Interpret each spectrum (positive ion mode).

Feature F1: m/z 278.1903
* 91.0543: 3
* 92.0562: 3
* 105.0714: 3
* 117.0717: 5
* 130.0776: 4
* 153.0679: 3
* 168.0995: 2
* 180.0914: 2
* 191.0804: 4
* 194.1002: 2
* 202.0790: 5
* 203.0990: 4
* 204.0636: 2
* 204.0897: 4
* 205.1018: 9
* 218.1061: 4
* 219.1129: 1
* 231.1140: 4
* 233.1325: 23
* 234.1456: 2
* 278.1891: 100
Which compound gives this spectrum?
The ion is C20H24N+. Estimated probability 0.99. tR 266 s.
Peak formulas, by exact mass: 91.0543 C7H7+ | 153.0679 C12H9+ | 205.1018 C16H13+ (C4H11N lost) | 233.1325 C18H17+ (C2H7N lost) | 278.1891 precursor

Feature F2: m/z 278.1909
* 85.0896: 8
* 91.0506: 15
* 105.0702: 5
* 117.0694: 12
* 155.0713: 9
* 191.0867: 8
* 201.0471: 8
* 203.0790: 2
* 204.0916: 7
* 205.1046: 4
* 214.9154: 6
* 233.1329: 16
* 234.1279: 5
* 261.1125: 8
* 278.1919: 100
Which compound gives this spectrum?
The ion is C20H24N+. Estimated probability 0.92. tR 293 s.
Peak formulas, by exact mass: 105.0702 C8H9+ | 117.0694 C9H9+ | 191.0867 C15H11+ (C5H13N lost) | 233.1329 C18H17+ (C2H7N lost) | 234.1279 C17H16N+ (C3H8 lost) | 278.1919 precursor

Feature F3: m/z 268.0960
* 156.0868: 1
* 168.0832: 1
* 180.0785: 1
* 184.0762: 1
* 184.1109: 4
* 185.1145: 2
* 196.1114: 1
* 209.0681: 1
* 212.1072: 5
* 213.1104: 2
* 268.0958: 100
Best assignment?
The ion is C16H14NO3+. Estimated probability 0.99. tR 304 s.
Structure candidates for C16H15NO4 [M+H-H2O]+, most likely first: Coumarin 343, O=C(O)c1cc2cc3c4c(c2oc1=O)CCCN4CCC3: 0.30 | something else: 0.70
Peak formulas, by exact mass: 180.0785 C13H10N+ (C3H4O3 lost) | 184.0762 C12H10NO+ (C4H4O2 lost) | 184.1109 C13H14N+ (C3O3 lost) | 196.1114 C14H14N+ (C2O3 lost) | 212.1072 C14H14NO+ (C2O2 lost) | 268.0958 precursor

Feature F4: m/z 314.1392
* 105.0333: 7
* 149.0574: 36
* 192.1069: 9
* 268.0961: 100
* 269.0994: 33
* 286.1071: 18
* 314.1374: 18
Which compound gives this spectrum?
Best structure, with high confidence: Coumarin 314, CCOC(=O)c1cc2cc3c4c(c2oc1=O)CCCN4CCC3 (C18H19NO4, [M+H]+). Estimated probability 0.95. tR 326 s.
Structure candidates for C18H19NO4 [M+H]+, most likely first: Coumarin 314, CCOC(=O)c1cc2cc3c4c(c2oc1=O)CCCN4CCC3: 0.95 | something else: 0.05
Peak formulas, by exact mass: 105.0333 C7H5O+ | 149.0574 C9H9O2+ | 268.0961 C16H14NO3+ (C2H6O lost) | 286.1071 C16H16NO4+ (C2H4 lost) | 314.1374 precursor

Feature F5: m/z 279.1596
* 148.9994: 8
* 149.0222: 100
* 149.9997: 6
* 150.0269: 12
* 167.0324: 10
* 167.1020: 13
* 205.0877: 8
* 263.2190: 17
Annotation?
C16H23O4+; most likely C16H22O4 as [M+H]+. No structure assigned. Estimated probability 0.96. tR 377 s.
Structure candidates for C16H22O4 [M+H]+, most likely first: Dibutyl phthalate, CCCCOC(=O)c1ccccc1C(=O)OCCCC: 0.30 | Diisobutyl phthalate, CC(C)COC(=O)c1ccccc1C(=O)OCC(C)C: 0.05 | Octyl hydrogen phthalate, CCCCCCCCOC(=O)c1ccccc1C(=O)O: 0.04 | something else: 0.61
Peak formulas, by exact mass: 149.0222 C8H5O3+ | 167.0324 C8H7O4+

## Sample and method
MS platform: maXis
Run type: pooled QC
Study: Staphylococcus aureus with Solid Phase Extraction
